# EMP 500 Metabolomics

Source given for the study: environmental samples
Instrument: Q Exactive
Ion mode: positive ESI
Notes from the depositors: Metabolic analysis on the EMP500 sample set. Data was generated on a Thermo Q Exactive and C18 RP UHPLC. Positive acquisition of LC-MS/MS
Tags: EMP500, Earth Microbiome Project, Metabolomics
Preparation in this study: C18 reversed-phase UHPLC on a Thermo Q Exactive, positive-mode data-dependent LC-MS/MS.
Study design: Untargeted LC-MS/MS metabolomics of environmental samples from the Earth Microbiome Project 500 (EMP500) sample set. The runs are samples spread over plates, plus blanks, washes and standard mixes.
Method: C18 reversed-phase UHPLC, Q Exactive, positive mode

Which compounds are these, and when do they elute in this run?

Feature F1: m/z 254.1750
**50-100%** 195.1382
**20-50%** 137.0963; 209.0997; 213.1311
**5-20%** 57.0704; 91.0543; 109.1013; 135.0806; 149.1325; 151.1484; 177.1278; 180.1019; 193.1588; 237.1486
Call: Composition C14H24NO3+; not identified further. Possibly formed in the source. (p = 0.96). Retention 3.0 min.
Peak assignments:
- 237.1486 C14H21O3+ (loss of NH3)
- 195.1382 C12H19O2+ (loss of C2H5NO)
- 193.1588 C13H21O+ (loss of CH3NO2)
- 180.1019 C10H14NO2+ (loss of C4H10O)
- 177.1278 C12H17O+ (loss of C2H7NO2)
- 151.1484 C11H19+
- 149.1325 C11H17+
- 137.0963 C9H13O+
- 135.0806 C9H11O+
- 109.1013 C8H13+
- 91.0543 C7H7+
- 57.0704 C4H9+

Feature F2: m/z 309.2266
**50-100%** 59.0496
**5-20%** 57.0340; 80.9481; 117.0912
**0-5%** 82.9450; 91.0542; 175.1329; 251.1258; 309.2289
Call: Ion C15H33O6+, likely [M+H]+ of C15H32O6; structure open. Class: Organooxygen compounds. (p = 0.98). Retention 2.5 min.
Chance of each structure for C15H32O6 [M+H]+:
- PPG (5), CC(O)COC(C)COC(C)COC(C)COC(C)CO, p=28%
- CC(O)COCC(C)OC(C)COCC(C)OC(C)CO, p=8%
- CC(O)COC(C)COCC(C)OCC(C)OCC(C)O, p=4%
- OCCCOCCCOCCCOCCCOCCCO, p=3%
- other, p=57%
Peak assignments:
- 309.2289 C15H33O6+ (precursor)
- 175.1329 C9H19O3+
- 117.0912 C6H13O2+
- 59.0496 C3H7O+
- 57.0340 C3H5O+

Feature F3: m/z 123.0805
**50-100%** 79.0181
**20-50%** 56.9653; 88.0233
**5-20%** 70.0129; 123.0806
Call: Ion C8H11O+, likely [M+H]+ of C8H10O; structure open. (p = 0.98). Retention 2.9 min.
Peak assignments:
- 123.0806 C8H11O+ (precursor)
- 79.0181 C5H3O+ (loss of C3H8)

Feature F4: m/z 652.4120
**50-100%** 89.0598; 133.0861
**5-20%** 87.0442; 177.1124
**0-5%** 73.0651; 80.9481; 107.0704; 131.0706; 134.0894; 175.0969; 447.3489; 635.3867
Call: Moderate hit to HO-PEG14-OH, OCCOCCOCCOCCOCCOCCOCCOCCOCCOCCOCCOCCOCCOCCO; C28H58O15 as [M+NH4]+. The formula is firmer than the structure. Retention 2.2 min.
Peak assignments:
- 635.3867 C28H59O15+ (loss of NH3)
- 177.1124 C8H17O4+
- 175.0969 C8H15O4+
- 133.0861 C6H13O3+
- 131.0706 C6H11O3+
- 89.0598 C4H9O2+
- 87.0442 C4H7O2+
- 73.0651 C4H9O+

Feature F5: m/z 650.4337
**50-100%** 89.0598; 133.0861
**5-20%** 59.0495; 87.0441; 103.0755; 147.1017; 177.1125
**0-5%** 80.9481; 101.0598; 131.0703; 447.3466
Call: Ion C29H64NO14+, likely [M+NH4]+ of C29H60O14; structure open. Class: Organooxygen compounds. (p = 0.92). Retention 2.5 min.
Peak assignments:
- 177.1125 C8H17O4+
- 147.1017 C7H15O3+
- 133.0861 C6H13O3+
- 131.0703 C6H11O3+
- 103.0755 C5H11O2+
- 89.0598 C4H9O2+
- 87.0441 C4H7O2+
- 59.0495 C3H7O+

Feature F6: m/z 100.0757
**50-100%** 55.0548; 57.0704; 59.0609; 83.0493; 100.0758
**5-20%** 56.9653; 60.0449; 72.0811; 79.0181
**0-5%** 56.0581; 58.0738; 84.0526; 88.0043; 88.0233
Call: Composition C5H10NO+; not identified further. (p = 1.00). Retention 2.5 min.
Peak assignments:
- 100.0758 C5H10NO+ (precursor)
- 83.0493 C5H7O+ (loss of NH3)
- 72.0811 C4H10N+ (loss of CO)
- 60.0449 C2H6NO+ (loss of C3H4)
- 57.0704 C4H9+ (loss of HNCO)
- 55.0548 C4H7+ (loss of CH3NO)

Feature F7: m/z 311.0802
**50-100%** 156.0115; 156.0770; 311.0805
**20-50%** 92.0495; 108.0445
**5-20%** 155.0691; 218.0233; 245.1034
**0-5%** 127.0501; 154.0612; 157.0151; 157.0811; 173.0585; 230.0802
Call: Sulfadimethoxine, C12H14N4O4S, [M+H]+, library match (level 2). SMILES n1c(NS(=O)(=O)c2ccc(N)cc2)cc(OC)nc1OC Ambiguous: Sulfadoxine (COc1ncnc(NS(=O)(=O)c2ccc(N)cc2)c1OC) fits too. Belongs to Benzene and substituted derivatives. Retention 2.6 min.
Peak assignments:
- 311.0805 C12H15N4O4S+ (precursor)
- 245.1034 C12H13N4O2+ (loss of H2O2S)
- 218.0233 C6H8N3O4S+ (loss of C6H7N)
- 156.0770 C6H10N3O2+
- 156.0115 C6H6NO2S+
- 154.0612 C6H8N3O2+
- 127.0501 C5H7N2O2+
- 108.0445 C6H6NO+
- 92.0495 C6H6N+

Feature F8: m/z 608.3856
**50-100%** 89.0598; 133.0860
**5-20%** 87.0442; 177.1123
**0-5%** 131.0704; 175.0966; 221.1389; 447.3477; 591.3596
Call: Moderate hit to HO-PEG13-OH, OCCOCCOCCOCCOCCOCCOCCOCCOCCOCCOCCOCCOCCO; C26H54O14 as [M+NH4]+. The formula is firmer than the structure. Retention 2.2 min.
Peak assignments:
- 221.1389 C10H21O5+
- 177.1123 C8H17O4+
- 133.0860 C6H13O3+
- 89.0598 C4H9O2+
- 87.0442 C4H7O2+

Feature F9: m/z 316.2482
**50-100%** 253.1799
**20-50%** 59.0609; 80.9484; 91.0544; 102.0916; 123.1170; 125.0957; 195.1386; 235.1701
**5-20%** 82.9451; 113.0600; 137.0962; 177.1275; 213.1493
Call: Composition C17H34NO4+; not identified further. (p = 0.94). Retention 2.9 min.
Peak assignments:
- 253.1799 C15H25O3+ (loss of C2H9NO)
- 235.1701 C15H23O2+ (loss of C2H11NO2)
- 213.1493 C12H21O3+
- 137.0962 C9H13O+
- 125.0957 C8H13O+
- 123.1170 C9H15+
- 113.0600 C6H9O2+
- 91.0544 C7H7+

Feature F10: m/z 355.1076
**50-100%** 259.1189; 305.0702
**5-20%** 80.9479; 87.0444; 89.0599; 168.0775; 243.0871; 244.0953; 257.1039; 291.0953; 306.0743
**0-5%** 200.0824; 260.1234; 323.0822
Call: Ion C14H19N4O5S+, likely [M+H]+ of C14H18N4O5S; structure open. (p = 0.95). Retention 3.0 min.
Peak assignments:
- 323.0822 C13H15N4O4S+ (loss of CH4O)
- 305.0702 C13H13N4O3S+ (loss of CH6O2)
- 259.1189 C13H15N4O2+ (loss of CH4O3S)
- 257.1039 C13H13N4O2+ (loss of CH6O3S)
- 244.0953 C12H12N4O2+•
- 243.0871 C12H11N4O2+
- 200.0824 C11H10N3O+
- 168.0775 C7H10N3O2+
- 89.0599 C4H9O2+
- 87.0444 C4H7O2+

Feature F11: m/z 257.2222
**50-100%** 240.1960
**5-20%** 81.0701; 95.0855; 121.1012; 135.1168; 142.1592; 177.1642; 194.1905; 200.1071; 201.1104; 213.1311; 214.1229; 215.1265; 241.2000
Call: Ion C14H29N2O2+, likely [M+H]+ of C14H28N2O2; structure open. Class: Fatty Acyls. (p = 0.76). Retention 2.9 min.
Chance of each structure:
- tetradecanediamide, NC(=O)CCCCCCCCCCCCC(N)=O as [M+H]+, p=44%
- 13-cyanotridecanoic acid, N#CCCCCCCCCCCCCC(=O)O as [M+NH4]+, p=7%
- other, p=49%
Peak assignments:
- 240.1960 C14H26NO2+ (loss of NH3)
- 194.1905 C13H24N+ (loss of CH5NO2)
- 177.1642 C13H21+ (loss of CH8N2O2)
- 142.1592 C9H20N+
- 135.1168 C10H15+
- 121.1012 C9H13+
- 95.0855 C7H11+
- 81.0701 C6H9+

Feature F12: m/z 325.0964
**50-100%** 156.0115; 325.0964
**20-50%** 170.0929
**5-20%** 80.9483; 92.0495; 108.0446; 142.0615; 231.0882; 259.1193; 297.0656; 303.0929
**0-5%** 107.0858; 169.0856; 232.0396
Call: Ion C13H17N4O4S+, likely [M+H]+ of C13H16N4O4S; structure open. Class: Benzene and substituted derivatives. (p = 0.97). Retention 2.9 min.
Chance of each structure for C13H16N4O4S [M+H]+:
- CCOc1nc(NS(=O)(=O)c2ccc(N)cc2)cc(OC)n1 (in silico), p=9%
- CCOc1cc(NS(=O)(=O)c2ccc(N)cc2)nc(OC)n1 (in silico), p=5%
- CCOc1cc(OC)nc(NS(=O)(=O)c2ccc(N)cc2)n1 (in silico), p=3%
- other, p=83%
Peak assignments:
- 325.0964 C13H17N4O4S+ (precursor)
- 297.0656 C11H13N4O4S+ (loss of C2H4)
- 259.1193 C13H15N4O2+ (loss of H2O2S)
- 232.0396 C7H10N3O4S+ (loss of C6H7N)
- 231.0882 C11H11N4O2+ (loss of C2H6O2S)
- 170.0929 C7H12N3O2+
- 169.0856 C9H13O3+
- 156.0115 C6H6NO2S+
- 142.0615 C5H8N3O2+
- 108.0446 C6H6NO+
- 107.0858 C8H11+
- 92.0495 C6H6N+

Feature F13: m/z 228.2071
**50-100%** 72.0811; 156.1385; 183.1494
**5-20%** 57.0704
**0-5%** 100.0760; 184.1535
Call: Composition C12H26N3O+; not identified further. (p = 0.92). Retention 2.5 min.
Peak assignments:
- 183.1494 C10H19N2O+ (loss of C2H7N)
- 156.1385 C9H18NO+ (loss of C3H8N2)
- 72.0811 C4H10N+
- 57.0704 C4H9+

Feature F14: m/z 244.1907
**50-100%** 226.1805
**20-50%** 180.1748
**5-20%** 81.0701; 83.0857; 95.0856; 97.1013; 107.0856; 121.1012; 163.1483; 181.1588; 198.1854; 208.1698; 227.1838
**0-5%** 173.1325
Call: Ion C13H26NO3+, likely [M+H]+ of C13H25NO3; structure open. Class: Fatty Acyls. (p = 0.99). Retention 3.0 min.
Chance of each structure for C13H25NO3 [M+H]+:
- 13-amino-13-oxotridecanoic acid, NC(=O)CCCCCCCCCCCC(=O)O (in silico), p=21%
- other, p=79%
Peak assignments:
- 226.1805 C13H24NO2+ (loss of H2O)
- 208.1698 C13H22NO+ (loss of 2 H2O)
- 198.1854 C12H24NO+ (loss of CH2O2)
- 181.1588 C12H21O+ (loss of CH5NO2)
- 180.1748 C12H22N+ (loss of CH2O2 + H2O)
- 173.1325 C13H17+ (loss of H9NO3)
- 163.1483 C12H19+ (loss of CH7NO3)
- 121.1012 C9H13+
- 107.0856 C8H11+
- 97.1013 C7H13+
- 95.0856 C7H11+
- 83.0857 C6H11+
- 81.0701 C6H9+

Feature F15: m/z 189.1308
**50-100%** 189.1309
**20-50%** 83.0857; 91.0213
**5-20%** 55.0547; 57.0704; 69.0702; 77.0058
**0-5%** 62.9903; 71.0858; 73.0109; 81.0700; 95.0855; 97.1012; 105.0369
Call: Ion C10H21OS+, likely [M+H]+ of C10H20OS; structure open. (p = 0.90). Retention 2.8 min.
Peak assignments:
- 189.1309 C10H21OS+ (precursor)
- 105.0369 C4H9OS+ (loss of C6H12)
- 97.1012 C7H13+ (loss of C3H8OS)
- 95.0855 C7H11+ (loss of C3H10OS)
- 91.0213 C3H7OS+ (loss of C7H14)
- 83.0857 C6H11+
- 81.0700 C6H9+
- 77.0058 C2H5OS+
- 73.0109 C3H5S+
- 71.0858 C5H11+
- 69.0702 C5H9+
- 62.9903 CH3OS+
- 57.0704 C4H9+
- 55.0547 C4H7+

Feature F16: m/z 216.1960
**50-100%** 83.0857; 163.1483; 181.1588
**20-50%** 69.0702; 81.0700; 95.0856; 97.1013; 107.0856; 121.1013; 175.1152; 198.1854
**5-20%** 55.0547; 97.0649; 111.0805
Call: Composition C12H26NO2+; not identified further. (p = 1.00). Retention 2.9 min.
Peak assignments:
- 198.1854 C12H24NO+ (loss of H2O)
- 181.1588 C12H21O+ (loss of H2O + NH3)
- 163.1483 C12H19+ (loss of 2 H2O + NH3)
- 121.1013 C9H13+ (loss of C3H13NO2)
- 111.0805 C7H11O+
- 107.0856 C8H11+
- 97.1013 C7H13+
- 97.0649 C6H9O+
- 95.0856 C7H11+
- 83.0857 C6H11+
- 81.0700 C6H9+
- 69.0702 C5H9+
- 55.0547 C4H7+

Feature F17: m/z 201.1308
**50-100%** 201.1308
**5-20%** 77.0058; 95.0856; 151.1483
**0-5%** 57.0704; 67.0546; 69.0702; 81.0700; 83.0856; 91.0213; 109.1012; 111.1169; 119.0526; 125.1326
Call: Composition C11H21OS+; not identified further. (p = 0.99). Retention 2.8 min.
Peak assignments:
- 201.1308 C11H21OS+ (precursor)
- 151.1483 C11H19+ (loss of H2OS)
- 125.1326 C9H17+ (loss of C2H4OS)
- 119.0526 C5H11OS+ (loss of C6H10)
- 111.1169 C8H15+ (loss of C3H6OS)
- 109.1012 C8H13+ (loss of C3H8OS)
- 95.0856 C7H11+
- 91.0213 C3H7OS+
- 83.0856 C6H11+
- 81.0700 C6H9+
- 77.0058 C2H5OS+
- 69.0702 C5H9+
- 67.0546 C5H7+
- 57.0704 C4H9+

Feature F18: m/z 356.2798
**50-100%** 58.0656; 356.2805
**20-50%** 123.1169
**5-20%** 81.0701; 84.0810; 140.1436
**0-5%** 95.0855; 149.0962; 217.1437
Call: Composition C20H38NO4+; not identified further. Class: Fatty Acyls. (p = 1.00). Retention 3.1 min.
Peak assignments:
- 356.2805 C20H38NO4+ (precursor)
- 140.1436 C9H18N+
- 123.1169 C9H15+
- 84.0810 C5H10N+
- 81.0701 C6H9+
- 58.0656 C3H8N+

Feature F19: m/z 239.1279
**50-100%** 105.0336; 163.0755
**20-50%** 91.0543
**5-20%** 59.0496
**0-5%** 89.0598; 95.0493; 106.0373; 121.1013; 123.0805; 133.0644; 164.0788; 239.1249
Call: Ion C13H19O4+, likely [M+H]+ of C13H18O4; structure open. Class: Benzene and substituted derivatives. (p = 0.96). Retention 3.1 min.
Peak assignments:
- 163.0755 C10H11O2+ (loss of C3H8O2)
- 123.0805 C8H11O+
- 105.0336 C7H5O+
- 91.0543 C7H7+
- 59.0496 C3H7O+

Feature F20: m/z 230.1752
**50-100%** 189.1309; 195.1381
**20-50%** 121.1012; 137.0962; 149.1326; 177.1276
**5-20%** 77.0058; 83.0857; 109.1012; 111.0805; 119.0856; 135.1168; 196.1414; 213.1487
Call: Ion C12H24NO3+, likely [M+NH4]+ of C12H20O3; structure open. Class: Lactones. (p = 0.94). Retention 2.9 min.
Peak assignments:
- 213.1487 C12H21O3+ (loss of NH3)
- 195.1381 C12H19O2+ (loss of H2O + NH3)
- 177.1276 C12H17O+ (loss of 2 H2O + NH3)
- 149.1326 C11H17+ (loss of CH7NO3)
- 137.0962 C9H13O+ (loss of C3H11NO2)
- 135.1168 C10H15+ (loss of C2H9NO3)
- 121.1012 C9H13+
- 119.0856 C9H11+
- 111.0805 C7H11O+
- 109.1012 C8H13+
- 83.0857 C6H11+

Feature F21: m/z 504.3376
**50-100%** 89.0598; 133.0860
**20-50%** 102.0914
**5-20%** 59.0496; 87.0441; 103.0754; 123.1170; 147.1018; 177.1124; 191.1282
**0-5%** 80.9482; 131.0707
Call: Composition C22H50NO11+; not identified further. Class: Organooxygen compounds. (p = 0.95). Retention 2.3 min.
Peak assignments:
- 191.1282 C9H19O4+
- 177.1124 C8H17O4+
- 147.1018 C7H15O3+
- 133.0860 C6H13O3+
- 131.0707 C6H11O3+
- 123.1170 C9H15+
- 103.0754 C5H11O2+
- 89.0598 C4H9O2+
- 87.0441 C4H7O2+
- 59.0496 C3H7O+

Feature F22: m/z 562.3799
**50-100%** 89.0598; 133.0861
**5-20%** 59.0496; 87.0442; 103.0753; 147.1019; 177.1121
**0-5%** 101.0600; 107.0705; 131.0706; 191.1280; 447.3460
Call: Ion C25H56NO12+, likely [M+NH4]+ of C25H52O12; structure open. Class: Organooxygen compounds. (p = 0.99). Retention 2.4 min.
Chance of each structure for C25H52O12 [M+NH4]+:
- CC(C)OCCOCCOCCOCCOCCOCCOCCOCCOCCOCCOCCO, p=6%
- CCOCCOCCOCCOCCOCCOCCOCCOCCOCCOCCOCCOC, p=5%
- CC(COCCOCCOCCOCCOCCO)OCC(C)OCC(C)OCCOCCOCCO (in silico), p=4%
- other, p=85%
Peak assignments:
- 191.1280 C9H19O4+
- 177.1121 C8H17O4+
- 147.1019 C7H15O3+
- 133.0861 C6H13O3+
- 131.0706 C6H11O3+
- 103.0753 C5H11O2+
- 89.0598 C4H9O2+
- 87.0442 C4H7O2+
- 59.0496 C3H7O+

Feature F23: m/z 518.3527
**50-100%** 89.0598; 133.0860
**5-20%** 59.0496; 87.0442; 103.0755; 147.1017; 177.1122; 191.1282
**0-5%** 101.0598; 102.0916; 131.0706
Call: Ion C23H52NO11+, likely [M+NH4]+ of C23H48O11; structure open. Class: Organooxygen compounds. (p = 0.97). Retention 2.4 min.
Peak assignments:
- 191.1282 C9H19O4+
- 177.1122 C8H17O4+
- 147.1017 C7H15O3+
- 133.0860 C6H13O3+
- 131.0706 C6H11O3+
- 103.0755 C5H11O2+
- 89.0598 C4H9O2+
- 87.0442 C4H7O2+
- 59.0496 C3H7O+

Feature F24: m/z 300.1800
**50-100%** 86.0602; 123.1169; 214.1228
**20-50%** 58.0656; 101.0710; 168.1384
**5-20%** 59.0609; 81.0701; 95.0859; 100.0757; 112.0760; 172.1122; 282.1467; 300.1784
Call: Composition C15H26NO5+; not identified further. (p = 0.99). Retention 3.0 min.
Peak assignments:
- 300.1784 C15H26NO5+ (precursor)
- 214.1228 C14H16NO+ (loss of CH10O4)
- 172.1122 C12H14N+
- 168.1384 C10H18NO+
- 123.1169 C9H15+
- 112.0760 C6H10NO+
- 100.0757 C5H10NO+
- 95.0859 C7H11+
- 86.0602 C4H8NO+
- 81.0701 C6H9+
- 58.0656 C3H8N+

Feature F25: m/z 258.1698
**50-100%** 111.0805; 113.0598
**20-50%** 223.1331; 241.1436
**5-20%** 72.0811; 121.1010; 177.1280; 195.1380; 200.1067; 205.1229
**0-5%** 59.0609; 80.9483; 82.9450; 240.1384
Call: Composition C13H24NO4+; not identified further. Class: Lactones. (p = 1.00). Retention 2.7 min.
Peak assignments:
- 241.1436 C13H21O4+ (loss of NH3)
- 223.1331 C13H19O3+ (loss of H2O + NH3)
- 205.1229 C13H17O2+ (loss of 2 H2O + NH3)
- 195.1380 C12H19O2+ (loss of CH5NO2)
- 177.1280 C12H17O+ (loss of CH7NO3)
- 121.1010 C9H13+
- 113.0598 C6H9O2+
- 111.0805 C7H11O+

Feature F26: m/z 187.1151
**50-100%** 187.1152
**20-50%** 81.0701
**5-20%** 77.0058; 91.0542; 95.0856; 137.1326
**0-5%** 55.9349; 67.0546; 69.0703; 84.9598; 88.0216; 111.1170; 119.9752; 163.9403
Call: Composition C10H19OS+; not identified further. (p = 0.99). Retention 2.5 min.
Peak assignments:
- 187.1152 C10H19OS+ (precursor)
- 137.1326 C10H17+ (loss of H2OS)
- 111.1170 C8H15+ (loss of C2H4OS)
- 95.0856 C7H11+ (loss of C3H8OS)
- 91.0542 C7H7+ (loss of C3H12OS)
- 81.0701 C6H9+
- 77.0058 C2H5OS+
- 69.0703 C5H9+
- 67.0546 C5H7+

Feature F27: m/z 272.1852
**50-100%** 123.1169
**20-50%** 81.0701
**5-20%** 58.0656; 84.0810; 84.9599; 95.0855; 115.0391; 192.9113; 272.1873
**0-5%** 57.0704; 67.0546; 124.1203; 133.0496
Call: Composition C14H26NO4+; not identified further. (p = 1.00). Retention 2.3 min.
Peak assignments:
- 272.1873 C14H26NO4+ (precursor)
- 133.0496 C5H9O4+
- 123.1169 C9H15+
- 115.0391 C5H7O3+
- 95.0855 C7H11+
- 84.0810 C5H10N+
- 81.0701 C6H9+
- 67.0546 C5H7+
- 58.0656 C3H8N+
